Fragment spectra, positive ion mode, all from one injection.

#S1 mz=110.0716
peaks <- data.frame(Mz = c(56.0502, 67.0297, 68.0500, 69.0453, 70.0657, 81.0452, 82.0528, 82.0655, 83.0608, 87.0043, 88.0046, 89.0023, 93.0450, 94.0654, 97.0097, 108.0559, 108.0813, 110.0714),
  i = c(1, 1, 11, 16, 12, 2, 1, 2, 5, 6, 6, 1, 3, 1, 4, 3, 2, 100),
  annotation = c("C3H6N+ loss of C2H2N2", "C3H3N2+ loss of C2H5N", "C4H6N+ loss of CH2N2", "C3H5N2+ loss of C2H3N", "C4H8N+ loss of CN2", "C4H5N2+ loss of CH3N", NA, NA, "C4H7N2+ loss of HCN", NA, NA, NA, "C5H5N2+ loss of NH3", NA, NA, NA, NA, "C5H8N3+ precursor"))
-> The ion is C5H8N3+. Retention 4.2 min.

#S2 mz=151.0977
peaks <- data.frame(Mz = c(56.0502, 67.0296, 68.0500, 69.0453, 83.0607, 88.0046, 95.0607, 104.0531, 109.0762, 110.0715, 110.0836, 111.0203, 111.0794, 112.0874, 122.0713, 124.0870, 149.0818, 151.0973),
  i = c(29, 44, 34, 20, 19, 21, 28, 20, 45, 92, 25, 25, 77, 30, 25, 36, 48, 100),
  annotation = c("C3H6N+ loss of C4H5N3", "C3H3N2+ loss of C4H8N2", "C4H6N+ loss of C3H5N3", "C3H5N2+ loss of C4H6N2", "C4H7N2+ loss of C3H4N2", NA, "C5H7N2+ loss of C2H4N2", NA, "C6H9N2+ loss of CH2N2", "C5H8N3+ loss of C2H3N", NA, NA, NA, "C5H10N3+ loss of C2HN", "C6H8N3+ loss of CH3N", "C6H10N3+ loss of HCN", NA, "C7H11N4+ precursor"))
-> The ion is C7H11N4+. Retention 4.2 min.

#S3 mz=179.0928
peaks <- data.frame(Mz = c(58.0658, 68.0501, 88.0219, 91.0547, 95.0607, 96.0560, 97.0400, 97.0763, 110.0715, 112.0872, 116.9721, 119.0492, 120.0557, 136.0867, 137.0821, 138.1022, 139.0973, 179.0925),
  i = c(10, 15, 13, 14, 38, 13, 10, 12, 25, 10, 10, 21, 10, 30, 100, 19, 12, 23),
  annotation = c("C3H8N+ loss of C5H3N3O", "C4H6N+ loss of C4H5N3O", NA, NA, "C5H7N2+ loss of C3H4N2O", "C4H6N3+ loss of C4H5NO", "C4H5N2O+ loss of C4H6N2", "C5H9N2+ loss of C3H2N2O", "C5H8N3+ loss of C3H3NO", "C5H10N3+ loss of C3HNO", NA, NA, "C6H6N3+ loss of C2H5NO", "C7H10N3+ loss of HNCO", "C6H9N4+ loss of C2H2O", NA, NA, "C8H11N4O+ precursor"))
-> The ion is C8H11N4O+. Retention 4.3 min.

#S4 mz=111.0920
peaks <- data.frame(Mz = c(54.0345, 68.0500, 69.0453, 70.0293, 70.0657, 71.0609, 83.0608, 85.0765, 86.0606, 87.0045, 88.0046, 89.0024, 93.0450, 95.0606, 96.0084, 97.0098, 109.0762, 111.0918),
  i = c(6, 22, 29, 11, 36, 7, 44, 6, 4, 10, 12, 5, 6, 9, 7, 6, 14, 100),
  annotation = c("C3H4N+ loss of C3H7N", "C4H6N+ loss of C2H5N", "C3H5N2+ loss of C3H6", NA, "C4H8N+ loss of C2H3N", "C3H7N2+ loss of C3H4", "C4H7N2+ loss of C2H4", "C4H9N2+ loss of C2H2", NA, NA, NA, NA, NA, "C5H7N2+ loss of CH4", NA, NA, NA, "C6H11N2+ precursor"))
-> The ion is C6H11N2+. Retention 4.2 min.

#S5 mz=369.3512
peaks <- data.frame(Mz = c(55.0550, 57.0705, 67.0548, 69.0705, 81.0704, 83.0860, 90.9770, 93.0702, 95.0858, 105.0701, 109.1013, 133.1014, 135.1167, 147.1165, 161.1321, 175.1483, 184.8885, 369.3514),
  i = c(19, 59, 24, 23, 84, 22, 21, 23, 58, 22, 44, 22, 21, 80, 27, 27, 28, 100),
  annotation = c("C4H7+", "C4H9+", "C5H7+", "C5H9+", "C6H9+", "C6H11+", NA, "C7H9+", "C7H11+", "C8H9+", "C8H13+", "C10H13+", "C10H15+", "C11H15+", "C12H17+", "C13H19+ loss of C14H26", NA, "C27H45+ precursor"))
-> The ion is C27H45+. Class: Steroids and steroid derivatives. Retention 4.2 min.

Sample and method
Acquired on: Q Exactive Plus
Study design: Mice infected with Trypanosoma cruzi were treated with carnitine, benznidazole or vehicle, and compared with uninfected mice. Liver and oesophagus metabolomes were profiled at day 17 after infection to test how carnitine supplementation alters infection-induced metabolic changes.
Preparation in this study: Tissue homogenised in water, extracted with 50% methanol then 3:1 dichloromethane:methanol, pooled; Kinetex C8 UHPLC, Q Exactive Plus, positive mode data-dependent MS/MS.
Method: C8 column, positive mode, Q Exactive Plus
Run type: pooled QC
Title: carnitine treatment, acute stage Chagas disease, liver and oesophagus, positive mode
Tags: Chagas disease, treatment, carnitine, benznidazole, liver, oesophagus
